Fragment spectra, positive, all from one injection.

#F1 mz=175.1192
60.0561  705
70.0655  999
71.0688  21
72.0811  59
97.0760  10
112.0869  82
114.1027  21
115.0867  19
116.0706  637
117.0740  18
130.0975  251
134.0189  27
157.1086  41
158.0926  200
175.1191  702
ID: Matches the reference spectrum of Arginine. Formula C6H14N4O2, ion [M+H]+, structure N=C(N)NCCCC(N)C(=O)O. (Organic acids and derivatives > Carboxylic acids and derivatives). It comes off at 0.2 min.

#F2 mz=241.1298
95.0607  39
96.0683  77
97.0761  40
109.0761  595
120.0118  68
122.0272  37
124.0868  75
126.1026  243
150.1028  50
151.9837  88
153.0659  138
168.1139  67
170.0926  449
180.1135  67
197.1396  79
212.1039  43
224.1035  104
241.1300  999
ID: [M+H]+ of Anserine (C10H16N4O3); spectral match. c1ncn(C)c1CC(NC(=O)CCN)C(=O)O A positional isomer or stereoisomer could give the same spectrum. Belongs to Peptidomimetics. It comes off at 0.2 min.

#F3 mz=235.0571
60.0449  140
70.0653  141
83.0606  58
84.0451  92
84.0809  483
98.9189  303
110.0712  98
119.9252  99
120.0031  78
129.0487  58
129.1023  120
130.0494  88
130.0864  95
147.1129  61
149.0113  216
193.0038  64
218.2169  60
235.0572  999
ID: Composition C6H13KN4NaO2+; not identified further. Another ion of the same compound would help confirm this. Confidence 0.97. It comes off at 0.2 min.

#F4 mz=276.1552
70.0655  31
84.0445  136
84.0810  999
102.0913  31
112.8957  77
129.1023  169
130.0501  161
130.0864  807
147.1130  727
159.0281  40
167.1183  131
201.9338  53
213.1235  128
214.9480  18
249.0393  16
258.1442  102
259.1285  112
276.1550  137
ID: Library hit: NC(CCCCNC(=O)CCC(N)C(=O)O)C(=O)O; C11H21N3O5; [M+H]+. (Organic acids and derivatives / Carboxylic acids and derivatives). It comes off at 0.2 min.

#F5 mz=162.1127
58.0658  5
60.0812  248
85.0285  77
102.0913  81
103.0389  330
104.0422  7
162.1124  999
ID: Composition C7H16NO3+; not identified further. Confidence 1.00. It comes off at 0.2 min.

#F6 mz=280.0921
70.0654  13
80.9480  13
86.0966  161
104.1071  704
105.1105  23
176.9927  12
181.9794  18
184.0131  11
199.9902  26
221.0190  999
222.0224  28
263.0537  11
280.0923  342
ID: Glycero-3-phosphocholine, C[N+](C)(C)CCOP(=O)([O-])OCC(O)CO; C8H20NO6P, [M+Na]+. No standard was run. Class: Glycerophospholipids. Confidence 0.98. It comes off at 0.2 min.
Possible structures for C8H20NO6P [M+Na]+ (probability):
0.98 Glycero-3-phosphocholine, C[N+](C)(C)CCOP(=O)([O-])OCC(O)CO
0.02 other

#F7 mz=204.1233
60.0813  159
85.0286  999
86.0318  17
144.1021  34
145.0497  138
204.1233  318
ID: Composition C9H18NO4+; not identified further. Class: Carboxylic acids and derivatives. Confidence 1.00. It comes off at 0.3 min.

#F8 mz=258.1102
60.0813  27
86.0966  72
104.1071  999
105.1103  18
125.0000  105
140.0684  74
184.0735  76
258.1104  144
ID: C8H21NO6P, seen as [M]+. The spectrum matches Glycero-3-phosphocholine, P(=O)(O)(OCC[N+](C)(C)C)OCC(O)CO (MSI level 2). Belongs to Lipids and lipid-like molecules > Glycerophospholipids. It comes off at 0.3 min.

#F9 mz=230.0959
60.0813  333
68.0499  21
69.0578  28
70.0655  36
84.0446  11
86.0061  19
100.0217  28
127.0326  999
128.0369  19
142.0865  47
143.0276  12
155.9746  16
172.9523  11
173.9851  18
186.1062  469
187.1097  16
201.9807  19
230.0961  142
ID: C9H15N3O2S, seen as [M+H]+. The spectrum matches Ergothioneine, C[N+](C)(C)C(Cc1c[nH]c(=S)[nH]1)C(=O)[O-] (MSI level 2). Stereochemistry is not determined. (Carboxylic acids and derivatives). It comes off at 0.3 min.

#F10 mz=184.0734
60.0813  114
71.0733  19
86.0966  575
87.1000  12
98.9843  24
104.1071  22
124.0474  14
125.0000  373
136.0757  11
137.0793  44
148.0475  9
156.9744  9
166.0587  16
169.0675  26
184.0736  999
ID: Composition C5H15NO4P+; not identified further. Confidence 1.00. It comes off at 0.3 min.
Possible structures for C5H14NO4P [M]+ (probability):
0.48 Phosphocholine, C[N+](C)(C)CCOP(=O)([O-])O
0.52 other

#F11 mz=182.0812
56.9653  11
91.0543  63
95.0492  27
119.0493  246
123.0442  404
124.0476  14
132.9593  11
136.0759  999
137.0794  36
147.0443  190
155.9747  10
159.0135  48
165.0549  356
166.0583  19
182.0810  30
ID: Putatively Tyrosine (C9H11NO3, [M+H]+): NC(Cc1ccc(O)cc1)C(=O)O. (Organic acids and derivatives / Carboxylic acids and derivatives). It comes off at 0.3 min.

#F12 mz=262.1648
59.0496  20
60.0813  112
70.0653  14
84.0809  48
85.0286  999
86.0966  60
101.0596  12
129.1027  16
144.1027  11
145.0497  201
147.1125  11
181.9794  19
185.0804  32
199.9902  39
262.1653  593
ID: Lipid: CAR 5:0;O (C12H23NO5, [M+H]+). The places of the oxygens and of any double bond are not determined. It comes off at 0.4 min.

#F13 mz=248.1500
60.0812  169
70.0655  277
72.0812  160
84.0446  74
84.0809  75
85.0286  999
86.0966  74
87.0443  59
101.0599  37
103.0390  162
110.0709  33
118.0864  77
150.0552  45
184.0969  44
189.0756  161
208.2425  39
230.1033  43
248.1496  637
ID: Level 3: CAR 4:0;O | C11H21NO5 | [M+H]+. The places of the oxygens and of any double bond are not determined. It comes off at 0.4 min.

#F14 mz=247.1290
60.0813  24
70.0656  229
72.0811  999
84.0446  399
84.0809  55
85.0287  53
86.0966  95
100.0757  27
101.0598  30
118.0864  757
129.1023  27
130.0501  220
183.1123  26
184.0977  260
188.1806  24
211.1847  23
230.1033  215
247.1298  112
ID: Ion C10H19N2O5+, likely [M+H]+ of C10H18N2O5; structure open. Class: Carboxylic acids and derivatives. Confidence 0.98. It comes off at 0.4 min.
Possible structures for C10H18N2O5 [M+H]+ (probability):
0.47 gamma-glutamylvaline, CC(C)C(NC(=O)CCC(N)C(=O)O)C(=O)O
0.06 H-glu-val-oh, CC(C)C(NC(=O)C(N)CCC(=O)O)C(=O)O
0.05 2-amino-5-[[(1S)-1-carboxybutyl]amino]-5-oxopentanoic acid, CCCC(NC(=O)CCC(N)C(=O)O)C(=O)O
0.42 other

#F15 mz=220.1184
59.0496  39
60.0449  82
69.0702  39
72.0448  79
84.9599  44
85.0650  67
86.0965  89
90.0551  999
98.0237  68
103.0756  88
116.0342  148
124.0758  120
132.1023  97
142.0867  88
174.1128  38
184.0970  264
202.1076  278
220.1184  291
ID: [M+H]+, C9H17NO5, CC(C)(CO)C(O)C(=O)NCCC(=O)O, pantothenic acid [level 2]. Class: Organic oxygen compounds / Organooxygen compounds. It comes off at 0.5 min.

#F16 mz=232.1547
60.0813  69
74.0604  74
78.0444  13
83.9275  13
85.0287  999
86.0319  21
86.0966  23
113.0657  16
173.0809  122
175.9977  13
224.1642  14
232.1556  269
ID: Lipid: CAR 4:0 (C11H21NO4, [M+H]+). It comes off at 0.5 min.

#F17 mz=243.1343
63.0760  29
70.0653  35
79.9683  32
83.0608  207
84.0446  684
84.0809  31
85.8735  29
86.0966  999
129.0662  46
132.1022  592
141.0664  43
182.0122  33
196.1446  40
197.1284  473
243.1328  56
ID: Composition C11H19N2O4+; not identified further. Class: Carboxylic acids and derivatives. Confidence 1.00. It comes off at 0.5 min.

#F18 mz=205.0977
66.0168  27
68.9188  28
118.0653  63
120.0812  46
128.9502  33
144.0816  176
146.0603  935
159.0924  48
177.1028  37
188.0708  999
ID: [M+H]+, C11H12N2O2, NC(Cc1c[nH]c2ccccc12)C(=O)O, Tryptophan [level 2] The isomer O=C(O)CNCc1c[nH]c2ccccc12 fits about as well. Class: Indoles and derivatives. It comes off at 0.7 min.

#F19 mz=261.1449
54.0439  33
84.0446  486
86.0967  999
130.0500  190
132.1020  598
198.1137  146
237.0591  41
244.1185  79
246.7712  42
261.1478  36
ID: gamma-Glutamylleucine, C11H20N2O5, [M+H]+, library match (level 2). SMILES CC(C)CC(N=C(O)CCC(N)C(=O)O)C(=O)O Stereochemistry is not determined. Class: Organic acids and derivatives / Carboxylic acids and derivatives. It comes off at 0.9 min.

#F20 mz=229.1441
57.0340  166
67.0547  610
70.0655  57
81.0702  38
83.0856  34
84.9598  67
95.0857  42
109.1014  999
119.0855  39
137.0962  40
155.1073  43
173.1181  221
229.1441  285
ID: Ion C12H21O4+, likely [M+H]+ of C12H20O4; structure open. Confidence 0.98. It comes off at 3.0 min.

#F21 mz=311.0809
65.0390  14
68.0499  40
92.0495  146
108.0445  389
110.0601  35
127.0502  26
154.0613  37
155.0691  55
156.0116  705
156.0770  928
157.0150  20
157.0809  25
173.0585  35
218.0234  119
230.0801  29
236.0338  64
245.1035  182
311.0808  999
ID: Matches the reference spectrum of Sulfadimethoxine. Formula C12H14N4O4S, ion [M+H]+, structure COc1cc(NS(=O)(=O)c2ccc(N)cc2)nc(OC)n1. Could also be Sulfadoxine (COc1ncnc(NS(=O)(=O)c2ccc(N)cc2)c1OC). Compound class: Benzenoids > Benzene and substituted derivatives. It comes off at 3.5 min.

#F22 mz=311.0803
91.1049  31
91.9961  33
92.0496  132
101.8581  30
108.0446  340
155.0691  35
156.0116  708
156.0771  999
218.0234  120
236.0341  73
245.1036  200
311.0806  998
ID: C12H14N4O4S, seen as [M+H]+. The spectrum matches Sulfadimethoxine, COc1cc(NS(=O)(=O)c2ccc(N)cc2)nc(OC)n1 (MSI level 2). Could also be Sulfadoxine (COc1ncnc(NS(=O)(=O)c2ccc(N)cc2)c1OC). (Benzene and substituted derivatives). It comes off at 4.0 min.

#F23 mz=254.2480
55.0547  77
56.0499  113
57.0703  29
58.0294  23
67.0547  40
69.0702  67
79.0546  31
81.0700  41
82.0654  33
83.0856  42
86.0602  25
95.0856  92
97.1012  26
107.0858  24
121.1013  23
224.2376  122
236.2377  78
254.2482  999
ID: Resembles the [M+H-H2O]+ spectrum of SPB 18:1;O2 (m/z 282.2791); the precursor differs by -C2H4. (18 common, 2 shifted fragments) That gives C16H32NO+. Treat the relationship as a lead only. It comes off at 5.1 min.

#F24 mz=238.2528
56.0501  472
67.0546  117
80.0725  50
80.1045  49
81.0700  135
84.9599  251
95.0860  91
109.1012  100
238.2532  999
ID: Composition C16H32N+; not identified further. Confidence 0.99. It comes off at 5.5 min.

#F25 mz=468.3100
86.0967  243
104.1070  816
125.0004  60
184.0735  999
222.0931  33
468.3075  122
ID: Level 3: LPC 14:0 | C22H46NO7P | [M+H]+. It comes off at 5.6 min.

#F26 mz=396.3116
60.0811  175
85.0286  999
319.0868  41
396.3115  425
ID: Composition C23H42NO4+; not identified further. Class: Fatty Acyls. Confidence 0.99. It comes off at 5.7 min.

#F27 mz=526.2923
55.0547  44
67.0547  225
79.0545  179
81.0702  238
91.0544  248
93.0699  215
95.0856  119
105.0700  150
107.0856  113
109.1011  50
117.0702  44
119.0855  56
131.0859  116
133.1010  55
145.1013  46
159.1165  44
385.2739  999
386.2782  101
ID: LPE 22:6, C27H44NO7P, [M+H]+; lysophosphatidylethanolamine by its class-specific fragments. It comes off at 5.9 min.

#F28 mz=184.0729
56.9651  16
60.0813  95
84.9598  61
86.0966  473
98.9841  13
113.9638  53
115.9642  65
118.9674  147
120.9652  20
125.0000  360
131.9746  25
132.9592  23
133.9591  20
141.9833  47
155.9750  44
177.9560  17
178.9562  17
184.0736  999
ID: Composition C5H15NO4P+; not identified further. Class: Organonitrogen compounds. Possibly formed in the source. Confidence 1.00. It comes off at 5.9 min.

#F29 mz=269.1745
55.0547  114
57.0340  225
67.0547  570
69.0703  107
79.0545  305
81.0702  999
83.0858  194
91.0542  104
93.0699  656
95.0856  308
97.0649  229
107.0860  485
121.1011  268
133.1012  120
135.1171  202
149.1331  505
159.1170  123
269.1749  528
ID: Composition C15H25O4+; not identified further. Confidence 1.00. It comes off at 5.9 min.

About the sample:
Sample origin: Mus musculus
Acquired on: Q Exactive
Sample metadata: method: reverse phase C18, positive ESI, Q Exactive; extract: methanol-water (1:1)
Dataset: ABX 3D Mouse Plates 1-16
